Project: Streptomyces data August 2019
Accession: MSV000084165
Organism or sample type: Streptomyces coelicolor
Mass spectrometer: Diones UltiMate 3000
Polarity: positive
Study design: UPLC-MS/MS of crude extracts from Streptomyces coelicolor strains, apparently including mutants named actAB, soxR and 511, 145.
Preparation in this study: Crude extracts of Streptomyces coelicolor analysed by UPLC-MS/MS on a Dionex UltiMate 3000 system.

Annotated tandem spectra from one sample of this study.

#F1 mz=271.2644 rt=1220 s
dominant (40-100%): 271.2633 [C17H35O2+ precursor] 57.0710 [C4H9+]
intermediate (10-40%): 103.0760 [C5H11O2+] 71.0865 [C5H11+] 83.0864 [C6H11+] 117.0915 [C6H13O2+] 69.0709 [C5H9+] 85.1020 [C6H13+] 97.1021 [C7H13+] 55.0554 [C4H7+]
minor (0-10%): 121.1013 [C9H13+] 95.0863 [C7H11+] 73.0658 [C4H9O+] 131.1070 [C7H15O2+]
Call: C17H35O2+; most likely C17H34O2 as [M+H]+. No structure assigned. (p = 0.99).
Chance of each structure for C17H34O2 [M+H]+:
- Methyl hexadecanoate, CCCCCCCCCCCCCCCC(=O)OC 38%
- something else 62%

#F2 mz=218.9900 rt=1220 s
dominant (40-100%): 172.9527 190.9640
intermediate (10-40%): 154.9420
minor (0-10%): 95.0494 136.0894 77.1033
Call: Unassigned.

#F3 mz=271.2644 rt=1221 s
dominant (40-100%): 271.2632 [C17H35O2+ precursor] 57.0710 [C4H9+] 103.0760 [C5H11O2+]
intermediate (10-40%): 71.0866 [C5H11+] 117.0915 [C6H13O2+] 83.0864 [C6H11+] 69.0709 [C5H9+] 85.1020 [C6H13+] 97.1020 [C7H13+] 55.0553 [C4H7+]
minor (0-10%): 81.0707 [C6H9+] 135.1174 [C10H15+] 121.1015 [C9H13+] 131.1069 [C7H15O2+]
Call: C17H35O2+; most likely C17H34O2 as [M+H]+. No structure assigned. (p = 0.99).
Chance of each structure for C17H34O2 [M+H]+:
- Methyl hexadecanoate, CCCCCCCCCCCCCCCC(=O)OC 38%
- something else 62%

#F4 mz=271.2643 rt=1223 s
dominant (40-100%): 271.2633 [C17H35O2+ precursor] 57.0710 [C4H9+]
intermediate (10-40%): 103.0759 [C5H11O2+] 71.0864 [C5H11+] 69.0709 [C5H9+] 117.0914 [C6H13O2+] 85.1020 [C6H13+] 83.0865 [C6H11+] 97.1019 [C7H13+] 55.0553 [C4H7+]
minor (0-10%): 81.0708 [C6H9+] 95.0859 [C7H11+] 135.1171 [C10H15+] 89.0604
Call: Ion formula C17H35O2+; adduct and structure open. (p = 1.00)

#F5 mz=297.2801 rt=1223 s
dominant (40-100%): 83.0864 [C6H11+] 69.0708 [C5H9+] 97.1019 [C7H13+] 247.2423 135.1168 [C10H15+] 57.0709 [C4H9+] 95.0863 [C7H11+] 149.1333 [C11H17+] 71.0865 [C5H11+] 121.1017 [C9H13+] 81.0708 [C6H9+] 232.9284 111.1173 [C8H15+]
intermediate (10-40%): 265.2534 [C18H33O+ (CH4O lost)]
Call: Ion formula C19H37O2+; adduct and structure open. (p = 1.00)

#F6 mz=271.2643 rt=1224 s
dominant (40-100%): 271.2633 [C17H35O2+ precursor] 57.0710 [C4H9+]
intermediate (10-40%): 103.0760 [C5H11O2+] 71.0865 [C5H11+] 69.0709 [C5H9+] 117.0913 [C6H13O2+] 83.0863 [C6H11+] 97.1018 [C7H13+] 85.1020 [C6H13+] 55.0553 [C4H7+]
minor (0-10%): 81.0706 [C6H9+] 131.1067 [C7H15O2+] 95.0862 [C7H11+] 73.0656 [C4H9O+]
Call: C17H35O2+; most likely C17H34O2 as [M+H]+. No structure assigned. (p = 0.99).
Chance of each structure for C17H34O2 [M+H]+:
- Methyl hexadecanoate, CCCCCCCCCCCCCCCC(=O)OC 38%
- something else 62%

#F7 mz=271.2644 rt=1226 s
dominant (40-100%): 271.2632 [C17H35O2+ precursor] 57.0710 [C4H9+]
intermediate (10-40%): 103.0759 [C5H11O2+] 71.0865 [C5H11+] 69.0708 [C5H9+] 83.0864 [C6H11+] 117.0915 [C6H13O2+] 97.1019 [C7H13+] 85.1020 [C6H13+] 55.0553 [C4H7+]
minor (0-10%): 81.0707 [C6H9+] 95.0862 [C7H11+] 97.0656 [C6H9O+] 89.0605
Call: C17H35O2+; most likely C17H34O2 as [M+H]+. No structure assigned. (p = 0.99).
Chance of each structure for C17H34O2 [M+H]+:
- Methyl hexadecanoate, CCCCCCCCCCCCCCCC(=O)OC 38%
- something else 62%

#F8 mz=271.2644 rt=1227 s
dominant (40-100%): 271.2633 [C17H35O2+ precursor] 57.0710 [C4H9+] 103.0760 [C5H11O2+]
intermediate (10-40%): 71.0865 [C5H11+] 69.0708 [C5H9+] 83.0864 [C6H11+] 117.0915 [C6H13O2+] 85.1019 [C6H13+] 97.1020 [C7H13+] 55.0553 [C4H7+]
minor (0-10%): 95.0862 [C7H11+] 81.0706 [C6H9+] 97.0654 [C6H9O+] 131.1068 [C7H15O2+]
Call: C17H35O2+; most likely C17H34O2 as [M+H]+. No structure assigned. (p = 0.99).
Chance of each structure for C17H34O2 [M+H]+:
- Methyl hexadecanoate, CCCCCCCCCCCCCCCC(=O)OC 38%
- something else 62%

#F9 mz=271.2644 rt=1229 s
dominant (40-100%): 271.2633 [C17H35O2+ precursor] 57.0710 [C4H9+]
intermediate (10-40%): 103.0760 [C5H11O2+] 71.0865 [C5H11+] 117.0916 [C6H13O2+] 69.0708 [C5H9+] 83.0863 [C6H11+] 85.1019 [C6H13+] 97.1017 [C7H13+] 55.0553 [C4H7+]
minor (0-10%): 95.0862 [C7H11+] 81.0709 [C6H9+] 135.1170 [C10H15+] 131.1069 [C7H15O2+]
Call: C17H35O2+; most likely C17H34O2 as [M+H]+. No structure assigned. (p = 0.99).
Chance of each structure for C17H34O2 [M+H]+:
- Methyl hexadecanoate, CCCCCCCCCCCCCCCC(=O)OC 38%
- something else 62%

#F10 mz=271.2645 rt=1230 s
dominant (40-100%): 271.2632 [C17H35O2+ precursor] 57.0709 [C4H9+]
intermediate (10-40%): 103.0759 [C5H11O2+] 71.0865 [C5H11+] 83.0863 [C6H11+] 85.1020 [C6H13+] 69.0709 [C5H9+] 117.0914 [C6H13O2+] 97.1018 [C7H13+] 55.0553 [C4H7+]
minor (0-10%): 97.0654 [C6H9O+] 135.1172 [C10H15+] 95.0862 [C7H11+] 131.1067 [C7H15O2+]
Call: C17H35O2+; most likely C17H34O2 as [M+H]+. No structure assigned. (p = 0.99).
Chance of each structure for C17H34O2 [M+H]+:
- Methyl hexadecanoate, CCCCCCCCCCCCCCCC(=O)OC 38%
- something else 62%

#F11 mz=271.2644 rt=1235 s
dominant (40-100%): 271.2632 [C17H35O2+ precursor] 57.0710 [C4H9+]
intermediate (10-40%): 103.0759 [C5H11O2+] 71.0865 [C5H11+] 69.0709 [C5H9+] 117.0915 [C6H13O2+] 83.0863 [C6H11+] 85.1020 [C6H13+]
minor (0-10%): 55.0553 [C4H7+] 97.1016 [C7H13+] 95.0863 [C7H11+] 81.0707 [C6H9+] 97.0653 [C6H9O+] 135.1172 [C10H15+]
Call: C17H35O2+; most likely C17H34O2 as [M+H]+. No structure assigned. (p = 0.99).
Chance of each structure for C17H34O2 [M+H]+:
- Methyl hexadecanoate, CCCCCCCCCCCCCCCC(=O)OC 38%
- something else 62%

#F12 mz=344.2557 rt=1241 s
dominant (40-100%): 72.0817 [C4H10N+] 171.1491
intermediate (10-40%): 146.1182 [C7H16NO2+] 86.0973 [C5H12N+]
minor (0-10%): 199.1445 [C10H19N2O2+] 113.9844 124.9930 78.0317 55.0168
Call: C17H34N3O4+; most likely C17H33N3O4 as [M+H]+. No structure assigned. (p = 0.99)

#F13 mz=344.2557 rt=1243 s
dominant (40-100%): 72.0817 [C4H10N+] 171.1491 146.1178 [C7H16NO2+]
intermediate (10-40%): 86.0972 [C5H12N+] 199.1437
minor (0-10%): 222.2101 50.9164
Call: C17H34N3O4+; most likely C17H33N3O4 as [M+H]+. No structure assigned. (p = 0.99).
Chance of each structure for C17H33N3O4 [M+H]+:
- CCC(C)C(NC(=O)C(NC(=O)C(N)C(C)C)C(C)C)C(=O)OC (in silico) 10%
- something else 90%

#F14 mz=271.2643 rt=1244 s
dominant (40-100%): 271.2631 [C17H35O2+ precursor] 57.0710 [C4H9+]
intermediate (10-40%): 103.0760 [C5H11O2+] 71.0865 [C5H11+] 69.0709 [C5H9+] 117.0915 [C6H13O2+] 83.0864 [C6H11+] 85.1020 [C6H13+] 97.1018 [C7H13+] 55.0554 [C4H7+]
minor (0-10%): 95.0860 [C7H11+] 81.0707 [C6H9+] 89.0602 73.0657 [C4H9O+]
Call: C17H35O2+; most likely C17H34O2 as [M+H]+. No structure assigned. (p = 0.99).
Chance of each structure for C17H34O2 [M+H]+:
- Methyl hexadecanoate, CCCCCCCCCCCCCCCC(=O)OC 38%
- something else 62%

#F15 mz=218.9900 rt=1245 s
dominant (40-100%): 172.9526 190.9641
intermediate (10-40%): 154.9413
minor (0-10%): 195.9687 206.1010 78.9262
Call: No annotation.

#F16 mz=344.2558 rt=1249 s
dominant (40-100%): 72.0817 [C4H10N+] 171.1495 [C9H19N2O+] 146.1171
intermediate (10-40%): 86.0972 [C5H12N+] 199.1445 [C10H19N2O2+]
minor (0-10%): 185.1647 245.1853 231.1234 143.9228 62.0023 [C4N+]
Call: C17H34N3O4+; most likely C17H33N3O4 as [M+H]+. No structure assigned. (p = 0.99).
Chance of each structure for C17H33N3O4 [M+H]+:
- CCC(C)C(NC(=O)C(NC(=O)C(N)C(C)C)C(C)C)C(=O)OC (in silico) 10%
- something else 90%

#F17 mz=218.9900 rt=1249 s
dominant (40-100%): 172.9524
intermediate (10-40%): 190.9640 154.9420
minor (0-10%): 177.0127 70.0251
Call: Unassigned.

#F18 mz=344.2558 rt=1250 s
dominant (40-100%): 72.0817 [C4H10N+] 171.1495 [C9H19N2O+]
intermediate (10-40%): 146.1180 [C7H16NO2+] 86.0972 [C5H12N+] 185.1657 [C10H21N2O+]
minor (0-10%): 199.1449 [C10H19N2O2+] 65.9424 53.0516 79.0967
Call: C17H34N3O4+; most likely C17H33N3O4 as [M+H]+. No structure assigned. (p = 0.99).
Chance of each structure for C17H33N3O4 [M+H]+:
- CCC(C)C(NC(=O)C(NC(=O)C(N)C(C)C)C(C)C)C(=O)OC (in silico) 10%
- something else 90%

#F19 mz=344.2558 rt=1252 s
dominant (40-100%): 72.0817 [C4H10N+] 171.1493 [C9H19N2O+]
intermediate (10-40%): 146.1182 [C7H16NO2+] 86.0975 [C5H12N+] 185.1658 [C10H21N2O+] 199.1448 [C10H19N2O2+]
minor (0-10%): 108.9244
Call: C17H34N3O4+; most likely C17H33N3O4 as [M+H]+. No structure assigned. Likely class: Polypeptides. (p = 0.99).
Chance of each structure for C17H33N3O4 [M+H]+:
- CCC(C)C(NC(=O)C(NC(=O)C(N)C(C)C)C(C)C)C(=O)OC (in silico) 10%
- something else 90%

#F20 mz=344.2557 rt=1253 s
dominant (40-100%): 171.1493 [C9H19N2O+] 72.0817 [C4H10N+] 86.0972 [C5H12N+] 146.1178 [C7H16NO2+]
intermediate (10-40%): 185.1655 [C10H21N2O+] 199.1438
minor (0-10%): 132.1023 [C6H14NO2+]
Call: C17H34N3O4+; most likely C17H33N3O4 as [M+H]+. No structure assigned. (p = 0.99).
Chance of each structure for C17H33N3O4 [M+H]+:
- CCC(C)C(NC(=O)C(NC(=O)C(N)C(C)C)C(C)C)C(=O)OC (in silico) 10%
- something else 90%

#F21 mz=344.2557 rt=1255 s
dominant (40-100%): 72.0817 [C4H10N+] 171.1496 [C9H19N2O+]
intermediate (10-40%): 146.1175 [C7H16NO2+] 86.0974 [C5H12N+] 199.1450 [C10H19N2O2+] 185.1655 [C10H21N2O+]
minor (0-10%): 245.1853 75.9795 78.0402 174.7905 293.2281
Call: C17H34N3O4+; most likely C17H33N3O4 as [M+H]+. No structure assigned. (p = 0.99).
Chance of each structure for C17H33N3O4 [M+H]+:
- CCC(C)C(NC(=O)C(NC(=O)C(N)C(C)C)C(C)C)C(=O)OC (in silico) 10%
- something else 90%

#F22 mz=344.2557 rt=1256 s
dominant (40-100%): 72.0817 [C4H10N+] 171.1496 [C9H19N2O+] 86.0972 [C5H12N+]
intermediate (10-40%): 185.1656 [C10H21N2O+] 146.1178 [C7H16NO2+] 199.1443 [C10H19N2O2+]
minor (0-10%): 132.1026 [C6H14NO2+] 213.1615 [C11H21N2O2+] 245.1856 102.9744
Call: C17H34N3O4+; most likely C17H33N3O4 as [M+H]+. No structure assigned. Likely class: Polypeptides. (p = 1.00).
Chance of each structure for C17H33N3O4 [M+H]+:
- CCC(C)C(NC(=O)C(NC(=O)C(N)C(C)C)C(C)C)C(=O)OC (in silico) 10%
- something else 90%

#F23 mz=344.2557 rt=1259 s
dominant (40-100%): 72.0817 [C4H10N+] 171.1491 86.0971 [C5H12N+] 146.1178 [C7H16NO2+]
intermediate (10-40%): 185.1653 [C10H21N2O+] 199.1443 [C10H19N2O2+] 132.1018 [C6H14NO2+]
minor (0-10%): 313.8575
Call: C17H34N3O4+; most likely C17H33N3O4 as [M+H]+. No structure assigned. (p = 0.99).
Chance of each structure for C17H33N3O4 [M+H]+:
- CCC(C)C(NC(=O)C(NC(=O)C(N)C(C)C)C(C)C)C(=O)OC (in silico) 10%
- something else 90%

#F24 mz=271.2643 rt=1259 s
dominant (40-100%): 271.2632 [C17H35O2+ precursor] 57.0709 [C4H9+] 103.0760 [C5H11O2+]
intermediate (10-40%): 71.0865 [C5H11+] 117.0915 [C6H13O2+] 69.0708 [C5H9+] 85.1020 [C6H13+] 97.1019 [C7H13+] 83.0864 [C6H11+] 55.0553 [C4H7+]
minor (0-10%): 81.0706 [C6H9+] 131.1070 [C7H15O2+] 97.0653 [C6H9O+] 109.1016 [C8H13+]
Call: C17H35O2+; most likely C17H34O2 as [M+H]+. No structure assigned. (p = 0.99).
Chance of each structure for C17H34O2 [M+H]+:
- Methyl hexadecanoate, CCCCCCCCCCCCCCCC(=O)OC 38%
- something else 62%

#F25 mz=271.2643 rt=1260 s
dominant (40-100%): 271.2632 [C17H35O2+ precursor] 57.0710 [C4H9+]
intermediate (10-40%): 103.0760 [C5H11O2+] 71.0865 [C5H11+] 69.0708 [C5H9+] 83.0863 [C6H11+] 117.0916 [C6H13O2+] 85.1021 [C6H13+]
minor (0-10%): 97.1018 [C7H13+] 55.0554 [C4H7+] 95.0862 [C7H11+] 81.0707 [C6H9+] 131.1071 [C7H15O2+] 97.0653 [C6H9O+]
Call: C17H35O2+; most likely C17H34O2 as [M+H]+. No structure assigned. Likely class: Fatty Acyls. (p = 0.99).
Chance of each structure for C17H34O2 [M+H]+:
- Methyl hexadecanoate, CCCCCCCCCCCCCCCC(=O)OC 38%
- something else 62%

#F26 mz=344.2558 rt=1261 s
dominant (40-100%): 72.0817 [C4H10N+] 171.1493 [C9H19N2O+] 86.0971 [C5H12N+]
intermediate (10-40%): 185.1657 [C10H21N2O+] 146.1185 [C7H16NO2+] 199.1449 [C10H19N2O2+] 132.1027 [C6H14NO2+]
minor (0-10%): 311.1594 67.9596
Call: C17H34N3O4+; most likely C17H33N3O4 as [M+H]+. No structure assigned. (p = 0.99).
Chance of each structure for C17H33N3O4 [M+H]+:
- CCC(C)C(NC(=O)C(NC(=O)C(N)C(C)C)C(C)C)C(=O)OC (in silico) 10%
- something else 90%

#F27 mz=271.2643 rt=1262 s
dominant (40-100%): 271.2632 [C17H35O2+ precursor] 57.0710 [C4H9+]
intermediate (10-40%): 103.0760 [C5H11O2+] 71.0865 [C5H11+] 69.0709 [C5H9+] 117.0915 [C6H13O2+] 83.0864 [C6H11+] 85.1021 [C6H13+] 97.1018 [C7H13+] 55.0553 [C4H7+]
minor (0-10%): 95.0861 [C7H11+] 81.0707 [C6H9+] 135.1170 [C10H15+] 121.1016 [C9H13+]
Call: C17H35O2+; most likely C17H34O2 as [M+H]+. No structure assigned. (p = 0.99).
Chance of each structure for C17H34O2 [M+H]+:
- Methyl hexadecanoate, CCCCCCCCCCCCCCCC(=O)OC 38%
- something else 62%

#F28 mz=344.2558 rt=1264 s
dominant (40-100%): 72.0818 [C4H10N+] 171.1490 86.0972 [C5H12N+]
intermediate (10-40%): 146.1176 [C7H16NO2+] 185.1649 [C10H21N2O+]
minor (0-10%): 199.1444 [C10H19N2O2+] 132.1023 [C6H14NO2+] 62.0157
Call: C17H34N3O4+; most likely C17H33N3O4 as [M+H]+. No structure assigned. (p = 0.99).
Chance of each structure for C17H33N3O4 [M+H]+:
- CCC(C)C(NC(=O)C(NC(=O)C(N)C(C)C)C(C)C)C(=O)OC (in silico) 10%
- something else 90%

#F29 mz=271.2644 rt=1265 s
dominant (40-100%): 271.2632 [C17H35O2+ precursor] 57.0710 [C4H9+]
intermediate (10-40%): 103.0759 [C5H11O2+] 71.0865 [C5H11+] 117.0913 [C6H13O2+] 69.0709 [C5H9+] 83.0864 [C6H11+] 97.1018 [C7H13+] 85.1020 [C6H13+] 55.0553 [C4H7+]
minor (0-10%): 81.0708 [C6H9+] 131.1072 [C7H15O2+] 95.0864 [C7H11+] 135.1171 [C10H15+]
Call: C17H35O2+; most likely C17H34O2 as [M+H]+. No structure assigned. (p = 0.99).
Chance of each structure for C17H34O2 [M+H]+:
- Methyl hexadecanoate, CCCCCCCCCCCCCCCC(=O)OC 38%
- something else 62%

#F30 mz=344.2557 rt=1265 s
dominant (40-100%): 72.0817 [C4H10N+] 171.1497 [C9H19N2O+] 185.1656 [C10H21N2O+] 86.0972 [C5H12N+] 146.1175 [C7H16NO2+]
minor (0-10%): 236.1069 132.1022 [C6H14NO2+] 199.1448 [C10H19N2O2+] 231.9183 275.8269
Call: C17H34N3O4+; most likely C17H33N3O4 as [M+H]+. No structure assigned. Likely class: Polypeptides. (p = 0.98).
Chance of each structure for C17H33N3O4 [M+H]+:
- CCC(C)C(NC(=O)C(NC(=O)C(N)C(C)C)C(C)C)C(=O)OC (in silico) 10%
- something else 90%

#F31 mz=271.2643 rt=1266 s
dominant (40-100%): 271.2632 [C17H35O2+ precursor] 57.0710 [C4H9+]
intermediate (10-40%): 103.0759 [C5H11O2+] 71.0865 [C5H11+] 117.0914 [C6H13O2+] 83.0864 [C6H11+] 69.0709 [C5H9+] 85.1020 [C6H13+] 97.1016 [C7H13+] 55.0553 [C4H7+]
minor (0-10%): 81.0706 [C6H9+] 89.0604 97.0654 [C6H9O+] 121.1017 [C9H13+]
Call: C17H35O2+; most likely C17H34O2 as [M+H]+. No structure assigned. (p = 0.99).
Chance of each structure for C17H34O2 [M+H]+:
- Methyl hexadecanoate, CCCCCCCCCCCCCCCC(=O)OC 38%
- something else 62%

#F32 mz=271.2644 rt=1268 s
dominant (40-100%): 271.2632 [C17H35O2+ precursor] 57.0710 [C4H9+]
intermediate (10-40%): 103.0759 [C5H11O2+] 71.0865 [C5H11+] 117.0914 [C6H13O2+] 69.0708 [C5H9+] 83.0864 [C6H11+] 85.1020 [C6H13+] 97.1018 [C7H13+]
minor (0-10%): 55.0553 [C4H7+] 95.0861 [C7H11+] 81.0708 [C6H9+] 131.1069 [C7H15O2+] 73.0657 [C4H9O+]
Call: C17H35O2+; most likely C17H34O2 as [M+H]+. No structure assigned. Likely class: Fatty Acyls. (p = 0.99).
Chance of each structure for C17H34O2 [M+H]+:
- Methyl hexadecanoate, CCCCCCCCCCCCCCCC(=O)OC 38%
- something else 62%

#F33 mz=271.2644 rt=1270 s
dominant (40-100%): 271.2632 [C17H35O2+ precursor] 57.0710 [C4H9+]
intermediate (10-40%): 103.0760 [C5H11O2+] 71.0865 [C5H11+] 69.0709 [C5H9+] 117.0914 [C6H13O2+] 83.0864 [C6H11+] 85.1020 [C6H13+] 97.1019 [C7H13+]
minor (0-10%): 95.0858 [C7H11+] 81.0707 [C6H9+] 55.0553 [C4H7+] 89.0604 73.0656 [C4H9O+]
Call: C17H35O2+; most likely C17H34O2 as [M+H]+. No structure assigned. (p = 0.99).
Chance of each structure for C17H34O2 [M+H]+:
- Methyl hexadecanoate, CCCCCCCCCCCCCCCC(=O)OC 38%
- something else 62%
